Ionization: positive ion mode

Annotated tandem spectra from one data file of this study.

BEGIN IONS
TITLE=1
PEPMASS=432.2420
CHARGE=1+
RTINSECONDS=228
146.0275 999 C5H8NO2S+
293.2116 717 C18H29O3+
414.3374 595
228.1057 537 C11H18NO2S+
89.0599 462
414.2316 383 C21H36NO5S+
133.0864 290
415.3409 191
244.1371 183 C12H22NO2S+
81.0702 182 C6H9+
100.0218 158 C4H6NS+
294.2150 144
201.0951 141 C10H17O2S+
95.0857 134 C7H11+
112.0760 130 C6H10NO+
432.2415 120 precursor
125.0965 113 C8H13O+
67.0547 110 C5H7+
314.1424 110 C15H24NO4S+
109.1015 88 C8H13+
396.2212 84 C21H34NO4S+
107.0858 83 C8H11+
83.0858 83 C6H11+
93.0701 83 C7H9+
415.2340 79
121.1016 78 C9H13+
97.1014 77 C7H13+
120.0118 68 C3H6NO2S+
END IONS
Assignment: Ion C21H38NO6S+, likely [M+H]+ of C21H37NO6S; structure open.

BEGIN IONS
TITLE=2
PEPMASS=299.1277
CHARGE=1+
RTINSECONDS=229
133.0653 999 C9H9O+
107.0494 765 C7H7O+
263.1071 181 C18H15O2+
134.0686 105
281.1176 101 C18H17O3+
145.0653 99 C10H9O+
149.0601 81 C9H9O2+
245.0966 74 C18H13O+
108.0527 61
159.0808 42 C11H11O+
235.1122 39 C17H15O+
264.1105 39
121.0652 33 C8H9O+
END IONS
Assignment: C18H18O4, seen as [M+H]+. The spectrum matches Enterolactone, O=C1OCC(Cc2cccc(O)c2)C1Cc1cccc(O)c1 (MSI level 2). A positional isomer or stereoisomer could give the same spectrum.

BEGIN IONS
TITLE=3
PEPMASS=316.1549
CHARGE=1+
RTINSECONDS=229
133.0653 999 C9H9O+
107.0494 642 C7H7O+
281.1177 367 C18H17O3+
263.1071 250 C18H15O2+
299.1280 245 C18H19O4+
134.0686 104
149.0601 103 C9H9O2+
282.1211 87
145.0652 80 C10H9O+
245.0965 68 C18H13O+
300.1315 61
264.1104 59
108.0527 54
159.0807 39 C11H11O+
235.1122 35 C17H15O+
END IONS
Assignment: Level 2: Enterolactone | C18H18O4 | [M+NH4]+ | O=C1OCC(Cc2cccc(O)c2)C1Cc1cccc(O)c1. (Lignans, neolignans and related compounds > Furanoid lignans)

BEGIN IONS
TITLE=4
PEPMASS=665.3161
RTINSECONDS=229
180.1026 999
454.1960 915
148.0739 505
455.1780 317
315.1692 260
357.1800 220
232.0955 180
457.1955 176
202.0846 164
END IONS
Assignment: No confident match or formula.

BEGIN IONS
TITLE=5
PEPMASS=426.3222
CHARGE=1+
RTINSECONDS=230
355.2637 999 C24H35O2+
373.2744 562 C24H37O3+
356.2672 303
374.2777 175
81.0701 165 C6H9+
337.2532 163 C24H33O+
135.1173 133 C10H15+
159.1171 121 C12H15+
161.1327 105 C12H17+
147.1173 98 C11H15+
107.0858 85 C8H11+
145.1016 82 C11H13+
133.1016 77 C10H13+
95.0857 73 C7H11+
213.1644 67 C16H21+
319.2427 67
309.2583 66
105.0702 62 C8H9+
93.0701 62 C7H9+
121.1015 61 C9H13+
245.1540 58
119.0859 58 C9H11+
199.1488 57 C15H19+
391.2849 52 C24H39O4+
247.1696 50
109.1015 48
338.2567 48
273.1854 41
END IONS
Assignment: C24H40O5, seen as [M+NH4]+. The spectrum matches cholic acid, CC(CCC(=O)O)C1CCC2C3C(O)CC4CC(O)CCC4(C)C3CC(O)C12C (MSI level 2). Regioisomers cannot be ruled out by MS2. (Lipids and lipid-like molecules > Steroids and steroid derivatives)

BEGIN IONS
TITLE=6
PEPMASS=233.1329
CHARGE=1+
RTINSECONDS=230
233.1329 999 precursor
91.0544 502 C7H7+
105.0702 264 C8H9+
117.0702 202 C9H9+
218.1094 132 C17H14+•
191.0861 130 C15H11+
205.1020 106 C16H13+
155.0859 96 C12H11+
204.0941 46
92.0577 38
178.0782 32
219.1127 26
129.0703 24 C10H9+
106.0735 23
118.0736 21
206.1051 20
203.0862 20
141.0704 18
192.0891 15
END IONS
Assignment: Ion formula C18H17+; adduct and structure open.

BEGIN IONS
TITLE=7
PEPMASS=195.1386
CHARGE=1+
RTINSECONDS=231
81.0702 999 C6H9+
93.0701 621 C7H9+
67.0547 589 C5H7+
135.1173 390 C10H15+
133.1017 377 C10H13+
107.0858 337 C8H11+
195.1387 330 precursor
79.0545 316 C6H7+
95.0857 312 C7H11+
149.1329 306 C11H17+
91.0544 273 C7H7+
159.1171 240 C12H15+
69.0703 199 C5H9+
83.0858 173 C6H11+
131.0860 163 C10H11+
81.0338 160 C5H5O+
113.9641 152
177.1278 150 C12H17O+
121.1015 149 C9H13+
117.0702 144 C9H9+
97.0650 144 C6H9O+
55.0548 119 C4H7+
83.0494 102 C5H7O+
121.0652 96 C8H9O+
131.9514 95
105.0701 95 C8H9+
172.9779 79
125.9646 76
END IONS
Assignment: Ion formula C12H19O2+; adduct and structure open.

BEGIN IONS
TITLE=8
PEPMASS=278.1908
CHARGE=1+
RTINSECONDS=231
278.1908 999 precursor
233.1329 376 C18H17+
91.0544 341 C7H7+ benzyl/tropylium
105.0702 283 C8H9+
117.0702 258 C9H9+
191.0861 124 C15H11+
84.0810 87 C5H10N+
234.1362 83
155.0859 78 C12H11+
218.1094 56 C17H14+•
205.1019 51 C16H13+
58.0657 35 C3H8N+ dimethyliminium
179.0863 30 C14H11+
92.0577 27
129.0703 25 C10H9+
118.0735 24
178.0782 23
106.0735 23
192.0887 19
204.0941 15
141.0704 13 C11H9+
END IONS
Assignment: [M+H]+ of Amitriptyline (C20H23N); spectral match. C(CCN(C)C)=C1c2ccccc2CCc2ccccc21 A positional isomer or stereoisomer could give the same spectrum. Belongs to Benzenoids > Dibenzocycloheptenes.

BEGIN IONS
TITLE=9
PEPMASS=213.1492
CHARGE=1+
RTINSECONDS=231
81.0702 999 C6H9+
67.0547 626 C5H7+
93.0701 588 C7H9+
149.1328 467 C11H17+
95.0857 439 C7H11+
107.0858 334 C8H11+
133.1016 287 C10H13+
83.0858 286 C6H11+
135.1173 273 C10H15+
79.0545 250 C6H7+
159.1171 236 C12H15+
69.0703 217 C5H9+
121.1016 202 C9H13+
91.0544 179 C7H7+
97.0650 170 C6H9O+
195.1387 141 C12H19O2+
88.0759 135
131.0860 131 C10H11+
117.0702 120 C9H9+
55.0548 119 C4H7+
111.0807 107 C7H11O+
177.1279 102 C12H17O+
109.1015 94 C8H13+
161.1327 90
85.0650 88 C5H9O+
71.0495 82 C4H7O+
123.1172 66 C9H15+
105.0702 63 C8H9+
END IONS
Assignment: Ion formula C12H21O3+; adduct and structure open.

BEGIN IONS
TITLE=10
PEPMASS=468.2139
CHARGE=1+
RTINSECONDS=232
468.2135 999 precursor
160.0760 816 C10H10NO+
408.1925 571 C23H26N3O4+
287.1395 367 C16H19N2O3+
299.1395 330 C17H19N2O3+
343.1295 260 C18H19N2O5+
180.1024 220 C10H14NO2+
271.1082 191 C15H15N2O3+
409.1959 161
81.0702 115 C6H9+
390.1820 114 C23H24N3O3+
227.1183 101 C14H15N2O+
98.9844 100
288.1451 99
109.1015 99 C8H13+
415.3214 98
331.1294 95 C17H19N2O5+
161.0793 85
95.0857 78 C7H11+
397.3107 76
272.1153 74
450.2032 72 C25H28N3O5+
303.1708 63 C17H23N2O3+
107.0858 62 C8H11+
300.1429 57
145.1017 51 C11H13+
121.1015 50 C9H13+
344.1329 44
END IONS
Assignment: Ion C25H30N3O6+, likely [M+H]+ of C25H29N3O6; structure open. Likely class: Tetrapyrroles and derivatives.

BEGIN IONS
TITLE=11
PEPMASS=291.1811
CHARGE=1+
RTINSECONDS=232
173.0814 999 C8H13O4+
89.0599 500 C4H9O2+
163.1332 390 C8H19O3+
155.0706 350 C8H11O3+
111.0444 289 C6H7O2+
107.0705 200 C4H11O3+
168.1023 177
145.1228 158 C8H17O2+
101.0600 147 C5H9O2+
55.0548 121 C4H7+
57.0705 98 C4H9+
174.0848 89
101.0964 85 C6H13O+
83.0494 75 C5H7O+
166.0867 75
129.0551 65 C6H9O3+
83.0858 55 C6H11+
217.1075 48 C10H17O5+
81.0702 47 C6H9+
137.0603 46 C8H9O2+
95.0858 46 C7H11+
275.2011 39
157.0863 38
108.0810 35
67.0547 31
END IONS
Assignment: Ion C14H27O6+, likely [M+H]+ of C14H26O6; structure open.
Possible structures for C14H26O6 [M+H]+ (probability): 46% 6-[2-(2-butoxyethoxy)ethoxy]-6-oxohexanoic acid, CCCCOCCOCCOC(=O)CCCCC(=O)O | 54% none of these

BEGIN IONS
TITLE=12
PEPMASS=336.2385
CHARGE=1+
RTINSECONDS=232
158.1179 999 C8H16NO2+
219.1749 572 C15H23O+
81.0702 182 C6H9+
95.0858 110 C7H11+
296.1509 67
118.0866 52
93.0705 52 C7H9+
107.0860 51 C8H11+
133.1020 46 C10H13+
END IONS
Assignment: Tentative composition C16H34NO6+.
